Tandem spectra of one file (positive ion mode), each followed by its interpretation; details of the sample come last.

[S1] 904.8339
{81.0698(8) [C6H9+] 83.0855(6) [C6H11+] 95.0852(14) [C7H11+] 97.1012(7) [C7H13+] 109.1014(7) [C8H13+] 121.1011(7) [C9H13+] 184.0730(12) 265.2530(9) 341.3047(7) [C21H41O3+] 352.9259(7) 577.5151(7) 603.5339(57) [C39H71O4+] 604.5316(7) 605.5496(100) [C39H73O4+]}
Call: Lipid: TG 54:2 (C57H106O6, [M+NH4]+). Sum composition; the individual chains are not resolved. RT 2747 s.

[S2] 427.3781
{57.0698(6) [C4H9+] 71.0854(13) [C5H11+] 72.0887(3) 81.0697(5) [C6H9+] 121.1009(10) [C9H13+] 122.1043(6) 139.1115(27) [C9H15O+] 140.1149(14) 203.1277(100) [C10H19O4+] 204.1310(60)}
Call: Ion C26H51O4+, likely [M+H]+ of C26H50O4; structure open. Likely class: Fatty Acyls. RT 2745 s.
Candidates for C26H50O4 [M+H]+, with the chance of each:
bis (2ethylhexyl) sebacate, CCCCC(CC)COC(=O)CCCCCCCCC(=O)OCC(CC)CCCC (0.30)
Dioctyl sebacate, CCCCCCCCOC(=O)CCCCCCCCC(=O)OCCCCCCCC (0.18)
bis(6-methylheptyl) decanedioate, CC(C)CCCCCOC(=O)CCCCCCCCC(=O)OCCCCCC(C)C (0.05)
bis(2-ethylhexyl) 2-ethyloctanedioate, CCCCC(CC)COC(=O)CCCCCC(CC)C(=O)OCC(CC)CCCC (0.04)
something else (0.43)

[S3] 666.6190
{95.0854(5) [C7H11+] 97.1009(3) 109.1006(7) [C8H13+] 121.1009(4) 123.1164(5) [C9H15+] 135.1160(8) [C10H15+] 147.1163(13) [C11H15+] 149.1329(5) [C11H17+] 161.1322(12) [C12H17+] 175.1483(5) [C13H19+] 189.1635(5) [C14H21+] 203.1791(5) [C15H23+] 233.2258(6) [C17H29+] 243.2108(7) [C18H27+] 247.2423(4) [C18H31+] 257.2265(3) 273.2547(3) 369.2978(4) 369.3511(100) [C27H45+]}
Call: cholesteryl ester; CE 18:2; C45H76O2; [M+NH4]+. The chain is known only by its carbons and double bonds. RT 2741 s.

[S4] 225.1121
{55.0177(100) [C3H3O+ loss of C9H14O3] 57.0698(4) 69.0696(5) [C5H9+ loss of C7H8O4] 79.0540(14) [C6H7+ loss of C6H10O4] 81.0696(38) [C6H9+ loss of C6H8O4] 105.0332(38) [C7H5O+ loss of C5H12O3] 147.0439(6) [C9H7O2+ loss of C3H10O2]}
Call: The ion is C12H17O4+. RT 2749 s.

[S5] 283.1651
{55.0178(15) [C3H3O+] 88.0756(51) [C4H10NO+ loss of C10H13NO3] 142.0861(100) [C7H12NO2+ loss of C7H11NO2]}
Call: Best ion formula, uncertain: C14H23N2O4+. RT 2741 s.

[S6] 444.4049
{57.0697(6) [C4H9+] 71.0852(13) [C5H11+] 121.1005(9) [C9H13+] 139.1110(22) [C9H15O+] 185.1164(72) [C10H17O3+] 203.1269(100) [C10H19O4+]}
Call: The ion is C26H54NO4+. Likely class: Fatty Acyls. RT 2744 s.

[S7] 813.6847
{86.0964(4) 184.0731(100) [C5H15NO4P+] 185.0768(13)}
Call: SM 42:2;O2, C47H93N2O6P, [M+H]+; sphingomyelin by its class-specific fragments. Sum composition; the individual chains are not resolved. RT 2746 s.

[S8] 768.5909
{184.0728(100) [C5H15NO4P+] 186.8896(4) 394.7218(4) 548.6262(4) 561.8715(4) 644.2372(4)}
Call: ether phosphatidylcholine; PC O-36:4; C44H82NO7P; [M+H]+. Only the total of carbons and double bonds is known. RT 2743 s.

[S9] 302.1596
{55.0178(9) [C3H3O+] 69.0804(5) 81.0699(5) [C6H9+] 99.0439(100) [C5H7O2+] 141.0913(8) [C8H13O2+ loss of C6H11NO4] 150.0695(5) 213.1123(9) [C11H17O4+ loss of C3H7NO2] 265.2820(5) 275.8425(5) 279.1089(5)}
Call: Ion C14H24NO6+, likely [M+NH4]+ of C14H20O6; structure open. RT 2743 s.

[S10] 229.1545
{55.0542(13) [C4H7+ loss of C7H14N2O3] 57.0698(6) [C4H9+ loss of C7H12N2O3] 69.0698(18) [C5H9+ loss of C6H12N2O3] 88.0756(11) [C4H10NO+ loss of C7H11NO2] 100.0755(100) [C5H10NO+ loss of C6H11NO2] 108.0439(5) [C6H6NO+ loss of C5H15NO2] 114.0907(7) [C6H12NO+ loss of C5H9NO2] 115.0756(9) [C6H11O2+ loss of C5H10N2O] 122.9790(4) 151.0389(5) 229.1539(4) [precursor]}
Call: Best ion formula, uncertain: C11H21N2O3+. RT 2741 s.

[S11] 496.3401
{104.1066(79) [C5H14NO+] 184.0729(100) [C5H15NO4P+] 313.2701(7) 466.1654(6) 478.3277(6) [C24H49NO6P+ loss of H2O] 496.3371(10) [precursor]}
Call: LPC 16:0, C24H50NO7P, [M+H]+; lysophosphatidylcholine by its class-specific fragments. The spectrum gives chain length, not branching or attachment site. RT 2749 s.

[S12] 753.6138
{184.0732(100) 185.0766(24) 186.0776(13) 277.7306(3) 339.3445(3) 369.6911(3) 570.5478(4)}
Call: Unknown. RT 2742 s.

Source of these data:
Organism or sample type: Homo sapiens
Instrument: Orbitrap Eclipse
Preparation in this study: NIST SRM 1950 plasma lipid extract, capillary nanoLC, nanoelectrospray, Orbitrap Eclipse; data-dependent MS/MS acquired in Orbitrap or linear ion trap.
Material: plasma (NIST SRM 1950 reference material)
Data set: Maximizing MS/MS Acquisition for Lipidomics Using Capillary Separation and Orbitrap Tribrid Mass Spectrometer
